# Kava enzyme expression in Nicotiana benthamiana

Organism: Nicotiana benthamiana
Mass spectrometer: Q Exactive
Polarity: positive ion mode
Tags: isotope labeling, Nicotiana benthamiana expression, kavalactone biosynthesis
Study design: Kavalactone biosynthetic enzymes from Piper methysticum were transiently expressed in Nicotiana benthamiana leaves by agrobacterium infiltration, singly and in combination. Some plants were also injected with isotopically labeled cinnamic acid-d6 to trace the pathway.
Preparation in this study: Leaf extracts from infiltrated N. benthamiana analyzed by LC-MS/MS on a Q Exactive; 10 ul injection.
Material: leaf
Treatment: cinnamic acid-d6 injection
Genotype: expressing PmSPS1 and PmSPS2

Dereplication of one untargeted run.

dict(spectrum="F1", retention_time_s=73, selected_ion_mz=147.0760, charge_state="1+", mzs=[84.0442,130.0496,129.0180,68.9971,101.0707,147.0764,87.0075,102.0546], intensities=[100,95,15,9,7,5,5,4], annotation=["C4H6NO+ loss of CH5NO2","C5H8NO3+ loss of NH3","","","C4H9N2O+ loss of CH2O2","C5H11N2O3+ (precursor)","","C4H8NO2+ loss of CH3NO"])
ID: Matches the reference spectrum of Glutamine. Formula C5H10N2O3, ion [M+H]+, structure N=C(O)CCC(N)C(=O)O.

dict(spectrum="F2", retention_time_s=104, selected_ion_mz=145.0491, charge_state="1+", mzs=[99.0438,71.0490,127.0387,122.0189,145.0493,85.0282,81.0333,121.9659,57.0336], intensities=[100,28,26,18,17,11,10,9,3], annotation=["C5H7O2+ loss of CH2O2","C4H7O+ loss of C2H2O3","C6H7O3+ loss of H2O","","C6H9O4+ (precursor)","C4H5O2+ loss of C2H4O2","C5H5O+ loss of CH2O2 + H2O","",""])
ID: Ion formula C6H9O4+; adduct and structure open.

dict(spectrum="F3", retention_time_s=139, selected_ion_mz=127.0387, charge_state="1+", mzs=[127.0388,109.0282,84.0148,81.0333,93.0201,71.0490,75.0096,55.0180,99.0437,56.9649,69.0333,53.0388,83.0125,81.0695,110.0234,62.0185,100.0753,57.0335], intensities=[100,42,28,20,16,8,6,5,4,4,4,3,3,3,3,2,2,2], annotation=["C6H7O3+ (precursor)","C6H5O2+ loss of H2O","","C5H5O+ loss of CH2O2","","C4H7O+ loss of C2O2","","C3H3O+ loss of C3H4O2","C5H7O2+ loss of CO","","C4H5O+ loss of C2H2O2","C4H5+ loss of C2H2O3","C4H3O2+ loss of C2H4O","","","","",""])
ID: Ion formula C6H7O3+; adduct and structure open.
